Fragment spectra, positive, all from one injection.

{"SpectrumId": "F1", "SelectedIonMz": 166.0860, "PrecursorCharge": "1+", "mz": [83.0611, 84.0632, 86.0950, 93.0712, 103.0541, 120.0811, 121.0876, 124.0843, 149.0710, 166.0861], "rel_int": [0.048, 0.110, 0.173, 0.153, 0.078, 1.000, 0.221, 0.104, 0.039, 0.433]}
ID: Likely formula C9H11NO2 ([M+H]+, ion C9H12NO2+). Estimated probability 0.99.
Chance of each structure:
- Cinnamic acid, O=C(O)C=Cc1ccccc1 as [M+NH4]+: 0.16
- Phenylalanine, NC(Cc1ccccc1)C(=O)O as [M+H]+: 0.03
- not listed: 0.81
Assigned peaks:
- 166.0861 precursor
- 120.0811 C8H10N+ (CH2O2 lost)
- 103.0541 C8H7+ (CH5NO2 lost)
- 93.0712 C7H9+ (C2H3NO2 lost)

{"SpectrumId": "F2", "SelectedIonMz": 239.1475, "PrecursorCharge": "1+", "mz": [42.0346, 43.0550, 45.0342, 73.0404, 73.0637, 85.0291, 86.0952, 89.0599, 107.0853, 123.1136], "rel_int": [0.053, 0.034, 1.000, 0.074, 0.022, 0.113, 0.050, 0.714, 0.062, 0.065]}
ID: Likely formula C10H22O6 ([M+H]+, ion C10H23O6+). Likely class: Organooxygen compounds. Estimated probability 0.90.
Chance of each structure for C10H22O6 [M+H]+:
- pentaethylene glycol, OCCOCCOCCOCCOCCO: 0.30
- not listed: 0.70
Assigned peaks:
- 107.0853 C8H11+ (C2H12O6 lost)
- 89.0599 C4H9O2+ (C6H14O4 lost)
- 85.0291 C4H5O2+ (C6H18O4 lost)
- 45.0342 C2H5O+ (C8H18O5 lost)

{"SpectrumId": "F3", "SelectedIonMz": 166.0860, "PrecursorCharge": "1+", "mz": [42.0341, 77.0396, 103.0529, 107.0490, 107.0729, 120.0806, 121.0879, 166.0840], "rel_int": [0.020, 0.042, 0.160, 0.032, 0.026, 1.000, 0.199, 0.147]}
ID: C9H11NO2, seen as [M+H]+; assigned to Phenylalanine, NC(Cc1ccccc1)C(=O)O. Likely class: Carboxylic acids and derivatives. Estimated probability 0.91.
Chance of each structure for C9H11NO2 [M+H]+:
- Phenylalanine, NC(Cc1ccccc1)C(=O)O: 0.91
- not listed: 0.09
Assigned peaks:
- 120.0806 C8H10N+ phenylalanine immonium
- 103.0529 C8H7+ (CH5NO2 lost)
- 77.0396 C6H5+ phenyl

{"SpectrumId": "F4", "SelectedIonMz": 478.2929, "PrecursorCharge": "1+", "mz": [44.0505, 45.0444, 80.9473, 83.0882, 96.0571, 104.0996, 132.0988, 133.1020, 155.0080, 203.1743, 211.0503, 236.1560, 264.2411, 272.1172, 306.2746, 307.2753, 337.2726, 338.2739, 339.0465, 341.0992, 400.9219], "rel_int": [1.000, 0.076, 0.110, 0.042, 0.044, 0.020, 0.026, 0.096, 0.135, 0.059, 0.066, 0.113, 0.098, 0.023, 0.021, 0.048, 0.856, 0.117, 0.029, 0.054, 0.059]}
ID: Fragments are those of a lysophosphatidylethanolamine. Mass fits LPE 18:2, C23H44NO7P, as [M+H]+. Double-bond position and branching are not determined.
Assigned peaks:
- 337.2726 C21H37O3+ (C2H8NO4P lost)
- 211.0503 C10H12O3P+
- 133.1020 C10H13+
- 44.0505 C2H6N+

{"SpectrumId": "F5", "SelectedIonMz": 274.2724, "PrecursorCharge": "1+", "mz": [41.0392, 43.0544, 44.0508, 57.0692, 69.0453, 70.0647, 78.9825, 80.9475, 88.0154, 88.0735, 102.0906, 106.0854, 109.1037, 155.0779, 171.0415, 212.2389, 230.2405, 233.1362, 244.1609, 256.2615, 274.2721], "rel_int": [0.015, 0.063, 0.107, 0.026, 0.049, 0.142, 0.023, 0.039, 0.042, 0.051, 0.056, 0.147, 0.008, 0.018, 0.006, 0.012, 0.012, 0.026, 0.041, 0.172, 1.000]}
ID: Likely formula C16H35NO2 ([M+H]+, ion C16H36NO2+). Estimated probability 0.94.
Chance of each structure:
- Lauryldiethanolamine, CCCCCCCCCCCCN(CCO)CCO as [M+H]+: 0.39
- Palmitic acid, CCCCCCCCCCCCCCCC(=O)O as [M+NH4]+: 0.05
- not listed: 0.56
Assigned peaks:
- 274.2721 precursor
- 256.2615 C16H34NO+ (H2O lost)
- 212.2389 C14H30N+ (C2H6O2 lost)
- 106.0854 C4H12NO2+ (C12H24 lost)
- 102.0906 C5H12NO+ (C11H24O lost)
- 70.0647 C4H8N+
- 57.0692 C4H9+
- 44.0508 C2H6N+
- 43.0544 C3H7+
- 41.0392 C3H5+

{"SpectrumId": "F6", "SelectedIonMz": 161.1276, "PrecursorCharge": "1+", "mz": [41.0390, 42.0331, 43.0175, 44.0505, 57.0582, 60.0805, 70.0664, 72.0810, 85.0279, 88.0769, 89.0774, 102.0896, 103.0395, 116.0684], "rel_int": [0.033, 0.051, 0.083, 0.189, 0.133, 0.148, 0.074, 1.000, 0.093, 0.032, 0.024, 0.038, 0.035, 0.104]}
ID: Ion formula C7H17N2O2+; adduct and structure open. Likely class: Carboxylic acids and derivatives. Estimated probability 0.99.
Assigned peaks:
- 85.0279 C4H5O2+ (C3H12N2 lost)
- 72.0810 C4H10N+ (C3H7NO2 lost)
- 70.0664 C4H8N+ (C3H9NO2 lost)
- 60.0805 C3H10N+ (C4H7NO2 lost)
- 44.0505 C2H6N+ (C5H11NO2 lost)
- 43.0175 C2H3O+ (C5H14N2O lost)
- 42.0331 C2H4N+ (C5H13NO2 lost)

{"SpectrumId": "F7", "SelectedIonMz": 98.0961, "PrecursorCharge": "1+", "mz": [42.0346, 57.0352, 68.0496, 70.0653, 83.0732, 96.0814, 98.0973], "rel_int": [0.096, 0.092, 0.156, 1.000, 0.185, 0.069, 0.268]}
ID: Ion formula C6H12N+; adduct and structure open. Estimated probability 0.90.
Assigned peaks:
- 98.0973 precursor
- 70.0653 C4H8N+ (C2H4 lost)
- 68.0496 C4H6N+ (C2H6 lost)
- 42.0346 C2H4N+ (C4H8 lost)

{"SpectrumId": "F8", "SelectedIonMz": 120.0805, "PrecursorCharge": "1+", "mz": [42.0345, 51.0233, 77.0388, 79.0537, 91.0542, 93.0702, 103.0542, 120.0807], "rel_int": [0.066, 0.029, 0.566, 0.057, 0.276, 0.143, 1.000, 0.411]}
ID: Ion formula C8H10N+; adduct and structure open. Estimated probability 1.00.
Assigned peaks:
- 120.0807 precursor
- 103.0542 C8H7+ (NH3 lost)
- 93.0702 C7H9+ (HCN lost)
- 91.0542 C7H7+ (CH3N lost)
- 79.0537 C6H7+ (C2H3N lost)
- 77.0388 C6H5+ (C2H5N lost)
- 42.0345 C2H4N+ (C6H6 lost)

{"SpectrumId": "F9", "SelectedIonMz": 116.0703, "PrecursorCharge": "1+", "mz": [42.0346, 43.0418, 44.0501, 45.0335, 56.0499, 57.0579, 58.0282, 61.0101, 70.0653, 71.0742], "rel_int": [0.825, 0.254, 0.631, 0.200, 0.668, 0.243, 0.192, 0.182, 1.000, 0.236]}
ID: Ion formula C5H10NO2+; adduct and structure open. Estimated probability 1.00.
Assigned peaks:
- 70.0653 C4H8N+ (CH2O2 lost)
- 58.0282 C2H4NO+ (C3H6O lost)
- 56.0499 C3H6N+ (C2H4O2 lost)
- 45.0335 C2H5O+ (C3H5NO lost)
- 44.0501 C2H6N+ (C3H4O2 lost)
- 42.0346 C2H4N+ (C3H6O2 lost)

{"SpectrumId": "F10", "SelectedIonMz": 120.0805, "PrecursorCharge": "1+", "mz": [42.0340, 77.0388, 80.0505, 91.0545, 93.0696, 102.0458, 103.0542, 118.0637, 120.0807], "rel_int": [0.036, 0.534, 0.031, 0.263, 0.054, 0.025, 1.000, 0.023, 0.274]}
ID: Ion formula C8H10N+; adduct and structure open. Estimated probability 1.00.
Assigned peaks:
- 120.0807 precursor
- 103.0542 C8H7+ (NH3 lost)
- 93.0696 C7H9+ (HCN lost)
- 91.0545 C7H7+ (CH3N lost)
- 77.0388 C6H5+ (C2H5N lost)

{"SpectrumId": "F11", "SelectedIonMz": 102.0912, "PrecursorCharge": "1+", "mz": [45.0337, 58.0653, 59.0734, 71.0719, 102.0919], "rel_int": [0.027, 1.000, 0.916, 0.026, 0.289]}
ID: Ion formula C5H12NO+; adduct and structure open. May be an in-source fragment. Estimated probability 1.00.
Assigned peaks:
- 102.0919 precursor
- 58.0653 C3H8N+ (C2H4O lost)

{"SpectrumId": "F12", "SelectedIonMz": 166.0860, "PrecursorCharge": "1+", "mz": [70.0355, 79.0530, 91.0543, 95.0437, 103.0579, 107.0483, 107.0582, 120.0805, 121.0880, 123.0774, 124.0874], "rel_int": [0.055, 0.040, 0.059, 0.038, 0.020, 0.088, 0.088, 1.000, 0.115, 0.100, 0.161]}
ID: Ion formula C9H12NO2+; adduct and structure open. Estimated probability 1.00.
Chance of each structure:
- Cinnamic acid, O=C(O)C=Cc1ccccc1 as [M+NH4]+: 0.30
- Phenylalanine, NC(Cc1ccccc1)C(=O)O as [M+H]+: 0.04
- not listed: 0.66
Assigned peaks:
- 120.0805 C8H10N+ (CH2O2 lost)
- 107.0483 C7H7O+ (C2H5NO lost)
- 91.0543 C7H7+ (C2H5NO2 lost)

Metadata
Organism: Homo sapiens
MS platform: 6545 Q-TOF LC/MS
Dataset: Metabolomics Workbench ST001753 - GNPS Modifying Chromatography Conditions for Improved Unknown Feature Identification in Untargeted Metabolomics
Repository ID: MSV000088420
